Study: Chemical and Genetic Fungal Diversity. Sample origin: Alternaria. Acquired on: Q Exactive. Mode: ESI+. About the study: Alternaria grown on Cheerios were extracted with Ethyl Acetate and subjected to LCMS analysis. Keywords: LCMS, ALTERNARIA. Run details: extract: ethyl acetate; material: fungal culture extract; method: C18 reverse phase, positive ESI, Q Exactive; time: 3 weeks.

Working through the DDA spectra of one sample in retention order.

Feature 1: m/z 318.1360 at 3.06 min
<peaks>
86.0599|100 [C4H8NO+]
86.0962|28 [C5H12N+]
113.0231|11 [C5H5O3+]
118.0319|38 [C4H8NOS+]
120.0475|10 [C4H10NOS+ (loss of C10H14O4)]
123.0438|16 [C7H7O2+ (loss of C7H17NO3S)]
163.0749|10 [C10H11O2+ (loss of C4H13NO3S)]
181.0856|49 [C10H13O3+ (loss of C4H11NO2S)]
186.0580|10 [C8H12NO2S+ (loss of C6H12O3)]
188.0704|17 [C11H10NO2+ (loss of C3H14O3S)]
199.0963|57 [C10H15O4+ (loss of C4H9NOS)]
205.0969|11
230.0840|16 [C10H16NO3S+ (loss of C4H8O2)]
276.0896|18 [C11H18NO5S+ (loss of C3H6)]
</peaks>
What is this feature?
Likely formula C14H23NO5S ([M+H]+, ion C14H24NO5S+).

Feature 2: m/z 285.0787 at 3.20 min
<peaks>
93.0697|18 [C7H9+ (loss of C6H8O5S)]
107.0853|13 [C8H11+ (loss of C5H6O5S)]
117.0696|100 [C9H9+ (loss of C4H8O5S)]
121.0645|28 [C8H9O+ (loss of C5H8O4S)]
131.0159|14 [C5H7O2S+ (loss of C8H10O3)]
135.0802|56 [C9H11O+ (loss of C4H6O4S)]
145.0645|25 [C10H9O+ (loss of C3H8O4S)]
159.0107|30 [C6H7O3S+ (loss of C7H10O2)]
163.0750|80 [C10H11O2+ (loss of C3H6O3S)]
181.0854|13 [C10H13O3+ (loss of C3H4O2S)]
183.0648|13 [C9H11O4+ (loss of C4H6OS)]
191.0005|9 [C6H7O5S+ (loss of C7H10)]
239.0730|14 [C12H15O3S+ (loss of CH2O2)]
285.0786|21 [C13H17O5S+ (precursor)]
</peaks>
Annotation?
Composition C13H17O5S+; not identified further.

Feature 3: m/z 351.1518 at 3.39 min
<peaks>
81.0699|2 [C6H9+]
120.0806|6 [C8H10N+]
135.0801|1 [C9H11O+]
140.0316|7 [C4H7NNaO3+]
163.0744|2 [C10H11O2+ (loss of C5H13N2NaO4)]
179.0396|7
188.0701|2 [C11H10NO2+ (loss of C4H14NNaO4)]
205.0963|2 [C11H13N2O2+ (loss of C4H11NaO4)]
234.1096|7 [C11H17NNaO3+ (loss of C4H7NO3)]
237.9991|3
254.0115|5
254.0994|17 [C10H17NNaO5+ (loss of C5H7NO)]
305.0583|10
351.1508|100 [C15H24N2NaO6+ (precursor)]
</peaks>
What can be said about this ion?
Likely formula C15H24N2O6 ([M+Na]+, ion C15H24N2NaO6+).

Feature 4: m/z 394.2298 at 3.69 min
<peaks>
86.0962|41 [C5H12N+]
100.1118|11 [C6H14N+]
120.0805|5 [C8H10N+]
126.0523|7 [C4H9NNaO2+]
161.0593|8 [C10H9O2+]
182.0784|16 [C7H13NNaO3+]
193.0946|8 [C8H14N2NaO2+]
196.0940|85 [C8H15NNaO3+ (loss of C10H18N2O2)]
247.1776|8 [C13H24N2NaO+ (loss of C5H9NO4)]
269.1855|8 [C14H25N2O3+ (loss of C4H8NNaO2)]
291.1672|100 [C14H24N2NaO3+ (loss of C4H9NO2)]
292.1707|9
309.1776|48 [C14H26N2NaO4+ (loss of C4H7NO)]
394.2297|31 [C18H33N3NaO5+ (precursor)]
</peaks>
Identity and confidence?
Likely formula C18H33N3O5 ([M+Na]+, ion C18H33N3NaO5+). Class: Carboxylic acids and derivatives.

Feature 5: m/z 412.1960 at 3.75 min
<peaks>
79.0541|11 [C6H7+]
91.0541|8 [C7H7+]
93.0697|9 [C7H9+]
95.0489|15 [C6H7O+]
97.0646|8 [C6H9O+]
105.0697|19 [C8H9+]
115.0751|15 [C6H11O2+]
119.0489|31 [C8H7O+]
123.0802|14 [C8H11O+]
133.0645|15 [C9H9O+]
137.0595|8 [C8H9O2+]
161.0594|100 [C10H9O2+]
179.0699|17 [C10H11O3+]
181.0855|9 [C10H13O3+]
</peaks>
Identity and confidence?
Likely formula C20H26O8 ([M+NH4]+, ion C20H30NO8+).
Structure candidates for C20H26O8 [M+NH4]+, most likely first: CC(=O)CC1CCC(=O)C=CC(=O)OC(CC(C)=O)CCC(O)C=CC(=O)O1 0.22; none of these 0.78
